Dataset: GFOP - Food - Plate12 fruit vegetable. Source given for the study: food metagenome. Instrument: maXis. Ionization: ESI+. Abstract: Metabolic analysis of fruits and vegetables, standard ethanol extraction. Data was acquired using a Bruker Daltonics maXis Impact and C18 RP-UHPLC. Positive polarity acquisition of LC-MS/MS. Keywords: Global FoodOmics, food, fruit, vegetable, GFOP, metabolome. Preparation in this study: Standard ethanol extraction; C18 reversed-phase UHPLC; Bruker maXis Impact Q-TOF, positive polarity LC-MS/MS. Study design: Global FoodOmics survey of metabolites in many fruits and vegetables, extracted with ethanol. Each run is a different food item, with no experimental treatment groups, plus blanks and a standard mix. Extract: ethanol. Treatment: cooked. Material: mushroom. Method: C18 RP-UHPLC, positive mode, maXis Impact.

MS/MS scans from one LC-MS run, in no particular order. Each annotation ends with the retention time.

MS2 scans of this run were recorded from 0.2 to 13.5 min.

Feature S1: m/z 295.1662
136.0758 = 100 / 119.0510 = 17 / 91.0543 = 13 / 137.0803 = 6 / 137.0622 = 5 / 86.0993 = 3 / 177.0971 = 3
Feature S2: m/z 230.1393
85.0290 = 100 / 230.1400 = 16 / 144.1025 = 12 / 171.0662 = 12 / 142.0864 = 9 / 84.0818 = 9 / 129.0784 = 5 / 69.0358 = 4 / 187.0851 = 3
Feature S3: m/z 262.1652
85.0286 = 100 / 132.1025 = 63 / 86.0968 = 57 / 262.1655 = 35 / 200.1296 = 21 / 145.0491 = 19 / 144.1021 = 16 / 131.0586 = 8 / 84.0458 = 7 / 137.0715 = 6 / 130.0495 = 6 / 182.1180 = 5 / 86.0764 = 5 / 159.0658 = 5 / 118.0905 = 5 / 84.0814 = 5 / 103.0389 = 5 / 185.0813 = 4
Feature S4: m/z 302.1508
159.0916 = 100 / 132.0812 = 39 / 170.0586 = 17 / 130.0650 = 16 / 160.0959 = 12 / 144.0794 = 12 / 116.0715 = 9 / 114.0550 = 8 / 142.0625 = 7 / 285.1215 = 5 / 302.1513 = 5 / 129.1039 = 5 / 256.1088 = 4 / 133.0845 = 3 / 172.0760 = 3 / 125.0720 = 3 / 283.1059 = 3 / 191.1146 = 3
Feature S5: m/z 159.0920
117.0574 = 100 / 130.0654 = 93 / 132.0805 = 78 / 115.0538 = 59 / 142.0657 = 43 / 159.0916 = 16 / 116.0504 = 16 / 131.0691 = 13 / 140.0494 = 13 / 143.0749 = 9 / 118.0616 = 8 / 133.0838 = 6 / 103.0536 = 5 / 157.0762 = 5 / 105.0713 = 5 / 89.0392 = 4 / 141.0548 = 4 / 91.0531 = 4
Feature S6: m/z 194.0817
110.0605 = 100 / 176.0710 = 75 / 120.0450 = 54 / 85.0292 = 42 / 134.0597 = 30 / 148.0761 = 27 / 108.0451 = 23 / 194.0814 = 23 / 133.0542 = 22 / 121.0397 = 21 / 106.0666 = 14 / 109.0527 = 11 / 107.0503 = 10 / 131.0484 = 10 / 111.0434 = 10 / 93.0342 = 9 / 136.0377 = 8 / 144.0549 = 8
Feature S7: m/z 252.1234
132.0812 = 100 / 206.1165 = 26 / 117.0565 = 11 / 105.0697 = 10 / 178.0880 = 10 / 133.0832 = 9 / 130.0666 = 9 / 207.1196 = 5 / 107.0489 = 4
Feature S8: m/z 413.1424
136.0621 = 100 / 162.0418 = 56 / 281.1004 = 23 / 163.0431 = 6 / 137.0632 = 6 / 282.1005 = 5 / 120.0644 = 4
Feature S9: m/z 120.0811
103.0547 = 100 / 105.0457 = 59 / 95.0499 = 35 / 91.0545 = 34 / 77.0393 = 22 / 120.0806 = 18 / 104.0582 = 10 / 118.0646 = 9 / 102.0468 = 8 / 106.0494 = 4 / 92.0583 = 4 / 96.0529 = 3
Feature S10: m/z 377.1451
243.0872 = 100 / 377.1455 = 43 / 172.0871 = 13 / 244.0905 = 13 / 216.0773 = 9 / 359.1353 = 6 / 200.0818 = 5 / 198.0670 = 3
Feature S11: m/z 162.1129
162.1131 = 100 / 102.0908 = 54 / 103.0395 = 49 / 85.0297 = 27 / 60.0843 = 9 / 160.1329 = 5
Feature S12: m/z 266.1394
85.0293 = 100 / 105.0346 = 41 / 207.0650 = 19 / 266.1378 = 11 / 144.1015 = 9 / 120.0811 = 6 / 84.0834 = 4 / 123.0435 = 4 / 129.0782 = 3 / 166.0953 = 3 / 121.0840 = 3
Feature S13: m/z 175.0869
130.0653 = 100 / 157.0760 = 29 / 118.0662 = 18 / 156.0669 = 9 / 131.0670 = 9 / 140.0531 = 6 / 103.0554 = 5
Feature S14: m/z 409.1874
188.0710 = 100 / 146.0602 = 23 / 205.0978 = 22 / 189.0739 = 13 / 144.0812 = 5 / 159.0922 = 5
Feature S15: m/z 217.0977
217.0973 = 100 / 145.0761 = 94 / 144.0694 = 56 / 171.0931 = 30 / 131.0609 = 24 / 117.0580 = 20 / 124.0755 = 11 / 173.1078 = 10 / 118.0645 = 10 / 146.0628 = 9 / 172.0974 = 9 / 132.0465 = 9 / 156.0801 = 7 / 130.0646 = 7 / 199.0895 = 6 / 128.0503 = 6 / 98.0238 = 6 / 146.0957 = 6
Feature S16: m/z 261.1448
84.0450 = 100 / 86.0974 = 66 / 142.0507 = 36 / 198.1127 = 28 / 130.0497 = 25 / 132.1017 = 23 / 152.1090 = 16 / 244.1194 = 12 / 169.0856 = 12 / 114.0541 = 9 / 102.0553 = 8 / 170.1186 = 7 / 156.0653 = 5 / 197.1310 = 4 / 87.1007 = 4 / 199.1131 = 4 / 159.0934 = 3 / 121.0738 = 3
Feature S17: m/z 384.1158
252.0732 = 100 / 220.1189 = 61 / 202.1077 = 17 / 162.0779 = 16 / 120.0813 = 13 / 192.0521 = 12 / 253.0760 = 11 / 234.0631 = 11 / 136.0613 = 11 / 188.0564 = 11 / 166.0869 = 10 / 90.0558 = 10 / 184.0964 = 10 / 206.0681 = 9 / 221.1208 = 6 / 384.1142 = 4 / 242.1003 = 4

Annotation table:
S1 (295.1662): H-Tyr-Leu-OH, CC(C)CC(NC(=O)C(N)Cc1ccc(O)cc1)C(=O)O or a close isomer (C15H22N2O4, [M+H]+). Likely class: Carboxylic acids and derivatives. Eluted at 128 s.
Structure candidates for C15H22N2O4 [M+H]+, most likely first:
- H-Tyr-Leu-OH, CC(C)CC(NC(=O)C(N)Cc1ccc(O)cc1)C(=O)O: 0.30
- H-Tyr-Ile-OH, CCC(C)C(NC(=O)C(N)Cc1ccc(O)cc1)C(=O)O: 0.09
- none of these: 0.61
Assigned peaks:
- m/z 91.0543 C7H7+
- m/z 136.0758 C8H10NO+ (loss of C7H13NO3)
S2 (230.1393): CAR 4:1, C11H19NO4, [M+H]+; acylcarnitine by its class-specific fragments. Eluted at 27 s.
Assigned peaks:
- m/z 84.0818 C5H10N+ (loss of C6H10O4)
- m/z 85.0290 C4H5O2+ (loss of C7H15NO2)
- m/z 142.0864 C7H12NO2+ (loss of C4H8O2)
- m/z 144.1025 C7H14NO2+ (loss of C4H6O2)
- m/z 171.0662 C8H11O4+ (loss of C3H9N)
- m/z 230.1400 precursor
S3 (262.1652): CAR 5:0;O, C12H23NO5, [M+H]+; acylcarnitine by its class-specific fragments. Eluted at 25 s.
Assigned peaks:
- m/z 84.0814 C5H10N+ (loss of C7H14O5)
- m/z 85.0286 C4H5O2+ (loss of C8H19NO3)
- m/z 86.0968 C5H12N+ (loss of C7H12O5)
- m/z 103.0389 C4H7O3+ (loss of C8H17NO2)
- m/z 130.0495 C5H8NO3+ (loss of C7H16O2)
- m/z 132.1025 C6H14NO2+ (loss of C6H10O3)
- m/z 144.1021 C7H14NO2+ (loss of C5H10O3)
- m/z 145.0491 C6H9O4+ (loss of C6H15NO)
- m/z 159.0658 C7H11O4+ (loss of C5H13NO)
- m/z 182.1180 C10H16NO2+ (loss of C2H8O3)
- m/z 200.1296 C10H18NO3+ (loss of C2H6O2)
- m/z 262.1655 precursor
S4 (302.1508): C16H19N3O3, [M+H]+: trp-pro or an isomer (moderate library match). NC(Cc1c[nH]c2ccccc12)C(=O)N1CCCC1C(=O)O. Belongs to Organic acids and derivatives / Carboxylic acids and derivatives. Eluted at 197 s.
Assigned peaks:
- m/z 132.0812 C9H10N+ (loss of C7H10N2O3)
- m/z 159.0916 C10H11N2+ (loss of C6H9NO3)
- m/z 302.1513 precursor
S5 (159.0920): Ion C10H11N2+, likely [M+H]+ of C10H10N2; structure open. Likely class: Indoles and derivatives. Eluted at 54 s.
Structure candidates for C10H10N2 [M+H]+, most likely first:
- 1,2,3,4-tetrahydropyrrolo[2,3-b]indole, c1ccc2c3c([nH]c2c1)NCC3: 0.39
- 3-(aziridin-2-yl)-1H-indole, c1ccc2c(C3CN3)c[nH]c2c1: 0.10
- 2-(1H-indol-3-yl)ethanimine, N=CCc1c[nH]c2ccccc12: 0.06
- none of these: 0.45
Assigned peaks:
- m/z 89.0392 C7H5+ (loss of C3H6N2)
- m/z 103.0536 C8H7+ (loss of C2H4N2)
- m/z 115.0538 C9H7+ (loss of CH4N2)
- m/z 116.0504 C8H6N+ (loss of C2H5N)
- m/z 117.0574 C8H7N+•
- m/z 130.0654 C9H8N+ (loss of CH3N)
- m/z 132.0805 C9H10N+ (loss of HCN)
- m/z 142.0657 C10H8N+ (loss of NH3)
- m/z 159.0916 precursor
S6 (194.0817): Ion C10H12NO3+, likely [M+H]+ of C10H11NO3; structure open. Confidence 0.94. Eluted at 36 s.
Assigned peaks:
- m/z 85.0292 C4H5O2+ (loss of C6H7NO)
- m/z 93.0342 C6H5O+ (loss of C4H7NO2)
- m/z 107.0503 C7H7O+ (loss of C3H5NO2)
- m/z 108.0451 C6H6NO+ (loss of C4H6O2)
- m/z 109.0527 C6H7NO+•
- m/z 110.0605 C6H8NO+ (loss of C4H4O2)
- m/z 111.0434 C6H7O2+ (loss of C4H5NO)
- m/z 120.0450 C7H6NO+ (loss of C3H6O2)
- m/z 131.0484 C9H7O+ (loss of CH5NO2)
- m/z 134.0597 C8H8NO+ (loss of C2H4O2)
- m/z 148.0761 C9H10NO+ (loss of CH2O2)
- m/z 176.0710 C10H10NO2+ (loss of H2O)
- m/z 194.0814 precursor
S7 (252.1234): Ion C13H18NO4+, likely [M+H]+ of C13H17NO4; structure open. Likely class: Carboxylic acids and derivatives. Confidence 0.99. Eluted at 141 s.
Structure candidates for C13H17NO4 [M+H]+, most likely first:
- 2-[(2-ethoxy-2-oxoethyl)amino]-3-phenylpropanoic acid, CCOC(=O)CNC(Cc1ccccc1)C(=O)O: 0.21
- none of these: 0.79
Assigned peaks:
- m/z 105.0697 C8H9+ (loss of C5H9NO4)
- m/z 117.0565 C8H7N+•
- m/z 132.0812 C9H10N+ (loss of C4H8O4)
S8 (413.1424): Level 2: N6-Threonylcarbamoyladenosine | C15H20N6O8 | [M+H]+ | n1cnc2c(ncn2C2OC(CO)C(O)C2O)c1NC(=O)NC(C(=O)O)C(C)O. Class: Nucleosides, nucleotides, and analogues / Purine nucleosides. Eluted at 152 s.
Assigned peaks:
- m/z 136.0621 C5H6N5+ protonated adenine
- m/z 162.0418 C6H4N5O+
- m/z 281.1004 C10H13N6O4+ from *n1cnc2c(NC(=O)NC(C(=O)O)C(C)O)ncnc21
- m/z 282.1005 C14H12N5O2+ (loss of CH9NO6)
S9 (120.0811): The ion is C8H10N+. Eluted at 30 s.
Assigned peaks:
- m/z 77.0393 C6H5+ (loss of C2H5N)
- m/z 91.0545 C7H7+ (loss of CH3N)
- m/z 103.0547 C8H7+ (loss of NH3)
- m/z 120.0806 precursor
S10 (377.1451): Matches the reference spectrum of Riboflavin. Formula C17H20N4O6, ion [M+H]+, structure Cc1cc2nc3c(=O)[nH]c(=O)nc-3n(CC(O)C(O)C(O)CO)c2cc1C. Compound class: Pteridines and derivatives. Eluted at 197 s.
Assigned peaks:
- m/z 172.0871 C10H10N3+
- m/z 198.0670 C11H8N3O+ (loss of C6H13NO5)
- m/z 200.0818 C11H10N3O+ (loss of C6H11NO5)
- m/z 359.1353 C17H19N4O5+ (loss of H2O)
- m/z 377.1455 precursor
S11 (162.1129): The ion is C7H16NO3+. Eluted at 17 s.
Assigned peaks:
- m/z 102.0908 C5H12NO+ (loss of C2H4O2)
- m/z 103.0395 C4H7O3+ (loss of C3H9N)
- m/z 162.1131 precursor
S12 (266.1394): The ion is C14H20NO4+. Likely class: Benzene and substituted derivatives. Confidence 1.00. Eluted at 134 s.
Structure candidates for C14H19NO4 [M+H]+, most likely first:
- Benzoyl-carnitine, C[N+](C)(C)CC(CC(=O)[O-])OC(=O)c1ccccc1: 0.30
- none of these: 0.70
Assigned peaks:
- m/z 85.0293 C4H5O2+ (loss of C10H15NO2)
- m/z 105.0346 C7H5O+ (loss of C7H15NO3)
- m/z 120.0811 C8H10N+ (loss of C6H10O4)
- m/z 123.0435 C7H7O2+ (loss of C7H13NO2)
- m/z 144.1015 C7H14NO2+ (loss of C7H6O2)
- m/z 207.0650 C11H11O4+ (loss of C3H9N)
- m/z 266.1378 precursor
S13 (175.0869): Ion C10H11N2O+, likely [M+H]+ of C10H10N2O; structure open. Confidence 0.99. Eluted at 50 s.
Structure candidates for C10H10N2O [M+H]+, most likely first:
- 2-amino-1-(1H-indol-3-yl)ethanone, NCC(=O)c1c[nH]c2ccccc12: 0.17
- none of these: 0.83
Assigned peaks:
- m/z 103.0554 C8H7+ (loss of C2H4N2O)
- m/z 118.0662 C8H8N+ (loss of C2H3NO)
- m/z 130.0653 C9H8N+ (loss of CH3NO)
- m/z 157.0760 C10H9N2+ (loss of H2O)
S14 (409.1874): The ion is C22H25N4O4+. Likely class: Indoles and derivatives. Eluted at 53 s.
Structure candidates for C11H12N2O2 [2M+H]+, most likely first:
- Tryptophan, NC(Cc1c[nH]c2ccccc12)C(=O)O: 0.30
- none of these: 0.70
Assigned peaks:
- m/z 144.0812 C10H10N+
- m/z 146.0602 C9H8NO+
- m/z 159.0922 C10H11N2+
- m/z 188.0710 C11H10NO2+
- m/z 205.0978 C11H13N2O2+
S15 (217.0977): The ion is C12H13N2O2+. Eluted at 39 s.
Assigned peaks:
- m/z 98.0238 C4H4NO2+ (loss of C8H9N)
- m/z 117.0580 C8H7N+•
- m/z 118.0645 C8H8N+ (loss of C4H5NO2)
- m/z 124.0755 C7H10NO+ (loss of C5H3NO)
- m/z 128.0503 C9H6N+ (loss of C3H7NO2)
- m/z 130.0646 C9H8N+ (loss of C3H5NO2)
- m/z 131.0609 C8H7N2+ (loss of C4H6O2)
- m/z 144.0694 C9H8N2+•
- m/z 145.0761 C9H9N2+ (loss of C3H4O2)
- m/z 146.0957 C10H12N+ (loss of C2HNO2)
- m/z 156.0801 C11H10N+ (loss of CH3NO2)
- m/z 173.1078 C11H13N2+ (loss of CO2)
- m/z 217.0973 precursor
S16 (261.1448): gamma-Glutamylleucine, CC(C)CC(NC(=O)CCC(N)C(=O)O)C(=O)O or a close isomer (C11H20N2O5, [M+H]+). Likely class: Carboxylic acids and derivatives. Eluted at 67 s.
Structure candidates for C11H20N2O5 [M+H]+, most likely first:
- gamma-Glutamylleucine, CC(C)CC(NC(=O)CCC(N)C(=O)O)C(=O)O: 0.48
- gamma-Glu-Ile, CCC(C)C(NC(=O)CCC(N)C(=O)O)C(=O)O: 0.05
- CC(C)CC(NC(CCC(N)=O)C(=O)O)C(=O)O: 0.04
- Glu-Leu, CC(C)CC(NC(=O)C(N)CCC(=O)O)C(=O)O: 0.03
- none of these: 0.40
Assigned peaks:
- m/z 84.0450 C4H6NO+ (loss of C7H15NO4)
- m/z 86.0974 C5H12N+ (loss of C6H9NO5)
- m/z 102.0553 C4H8NO2+ (loss of C7H13NO3)
- m/z 130.0497 C5H8NO3+ (loss of C6H13NO2)
- m/z 132.1017 C6H14NO2+ (loss of C5H7NO3)
- m/z 142.0507 C6H8NO3+ (loss of C5H13NO2)
- m/z 156.0653 C7H10NO3+ (loss of C4H11NO2)
- m/z 169.0856 C9H13O3+ (loss of C2H8N2O2)
- m/z 170.1186 C9H16NO2+ (loss of C2H5NO3)
- m/z 198.1127 C10H16NO3+ (loss of CH5NO2)
- m/z 244.1194 C11H18NO5+ (loss of NH3)
S17 (384.1158): C14H17N5O8, [M+H]+: S-N6-succinyladenosine or an isomer (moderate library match). O=C(O)CC(Nc1ncnc2c1ncn2C1OC(CO)C(O)C1O)C(=O)O. Belongs to Nucleosides, nucleotides, and analogues / Purine nucleosides. Eluted at 35 s.
Assigned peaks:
- m/z 162.0779 C7H8N5+
- m/z 192.0521 C7H6N5O2+ (loss of C7H12O6)
- m/z 206.0681 C8H8N5O2+ (loss of C6H10O6)
- m/z 234.0631 C9H8N5O3+ (loss of C5H10O5)
- m/z 252.0732 C9H10N5O4+ (loss of C5H8O4)
- m/z 384.1142 precursor
